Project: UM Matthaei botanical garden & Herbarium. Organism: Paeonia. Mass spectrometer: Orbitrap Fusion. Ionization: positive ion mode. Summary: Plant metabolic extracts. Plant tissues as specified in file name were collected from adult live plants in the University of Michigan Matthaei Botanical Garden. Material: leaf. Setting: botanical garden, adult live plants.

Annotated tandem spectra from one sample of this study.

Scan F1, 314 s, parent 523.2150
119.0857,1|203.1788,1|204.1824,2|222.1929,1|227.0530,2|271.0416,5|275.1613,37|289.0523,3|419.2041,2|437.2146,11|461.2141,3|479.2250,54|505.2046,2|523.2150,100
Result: Likely formula C24H36O11 ([M+Na]+, ion C24H36NaO11+).
Assigned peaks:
  275.1613 C15H24NaO3+
  289.0523 C9H14NaO9+
  437.2146 C21H34NaO8+
  461.2141 C23H34NaO8+
  479.2250 C23H36NaO9+
  505.2046 C24H34NaO10+
  523.2150 C24H36NaO11+ (precursor)

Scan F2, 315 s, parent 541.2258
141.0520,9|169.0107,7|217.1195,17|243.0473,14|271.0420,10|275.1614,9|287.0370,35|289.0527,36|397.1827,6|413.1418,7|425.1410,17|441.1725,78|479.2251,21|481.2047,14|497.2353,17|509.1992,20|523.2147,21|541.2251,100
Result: Likely formula C24H38O12 ([M+Na]+, ion C24H38NaO12+).
Assigned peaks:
  141.0520 C5H10NaO3+
  169.0107 C5H6NaO5+
  217.1195 C12H18NaO2+
  243.0473 C8H12NaO7+
  271.0420 C9H12NaO8+
  275.1614 C15H24NaO3+
  287.0370 C9H12NaO9+
  289.0527 C9H14NaO9+
  397.1827 C18H30NaO8+
  413.1418 C17H26NaO10+
  425.1410 C18H26NaO10+
  441.1725 C19H30NaO10+
  479.2251 C23H36NaO9+
  481.2047 C22H34NaO10+
  497.2353 C23H38NaO10+
  509.1992 C23H34NaO11+
  523.2147 C24H36NaO11+
  541.2251 C24H38NaO12+ (precursor)

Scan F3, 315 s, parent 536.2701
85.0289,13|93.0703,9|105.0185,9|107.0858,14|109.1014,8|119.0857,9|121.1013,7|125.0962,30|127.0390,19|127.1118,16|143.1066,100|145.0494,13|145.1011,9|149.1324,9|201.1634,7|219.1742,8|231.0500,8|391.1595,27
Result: Likely formula C24H38O12 ([M+NH4]+, ion C24H42NO12+).
Assigned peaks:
  85.0289 C4H5O2+
  93.0703 C7H9+
  105.0185 C3H5O4+
  107.0858 C8H11+
  109.1014 C8H13+
  119.0857 C9H11+
  121.1013 C9H13+
  125.0962 C8H13O+
  127.0390 C6H7O3+
  127.1118 C8H15O+
  143.1066 C8H15O2+
  145.0494 C6H9O4+
  145.1011 C11H13+
  149.1324 C11H17+
  201.1634 C15H21+
  219.1742 C15H23O+
  231.0500 C9H11O7+
  391.1595 C17H27O10+

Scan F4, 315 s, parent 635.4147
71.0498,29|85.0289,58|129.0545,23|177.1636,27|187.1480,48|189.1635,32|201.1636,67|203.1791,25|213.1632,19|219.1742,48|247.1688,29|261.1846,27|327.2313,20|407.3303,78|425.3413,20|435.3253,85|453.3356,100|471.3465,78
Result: Likely formula C36H58O9 ([M+H]+, ion C36H59O9+). Class: Prenol lipids.
Assigned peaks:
  71.0498 C4H7O+
  85.0289 C4H5O2+
  129.0545 C6H9O3+
  177.1636 C13H21+
  187.1480 C14H19+
  189.1635 C14H21+
  201.1636 C15H21+
  203.1791 C15H23+
  213.1632 C16H21+
  219.1742 C15H23O+
  247.1688 C16H23O2+
  261.1846 C17H25O2+
  327.2313 C22H31O2+
  407.3303 C29H43O+
  425.3413 C29H45O2+
  453.3356 C30H45O3+
  471.3465 C30H47O4+
Ranked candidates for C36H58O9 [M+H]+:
  CC1OC(OC2C(O)CC3(C)C(CCC4(C)C3CC=C3C5CC(C)(C)CCC5(C(=O)O)CCC34C)C2(C)CO)C(O)C(O)C1O (in silico), p=11%
  something else, p=89%

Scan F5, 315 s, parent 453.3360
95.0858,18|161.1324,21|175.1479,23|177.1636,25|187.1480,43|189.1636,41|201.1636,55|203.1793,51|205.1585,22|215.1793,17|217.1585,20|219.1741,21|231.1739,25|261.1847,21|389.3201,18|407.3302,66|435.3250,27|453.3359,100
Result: The ion is C30H45O3+. Class: Prenol lipids.
Assigned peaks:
  95.0858 C7H11+
  161.1324 C12H17+
  175.1479 C13H19+
  177.1636 C13H21+
  187.1480 C14H19+
  189.1636 C14H21+
  201.1636 C15H21+
  203.1793 C15H23+
  205.1585 C14H21O+
  215.1793 C16H23+
  217.1585 C15H21O+
  219.1741 C15H23O+
  231.1739 C16H23O+
  261.1847 C17H25O2+
  389.3201 C29H41+
  407.3302 C29H43O+
  435.3250 C30H43O2+
  453.3359 C30H45O3+ (precursor)
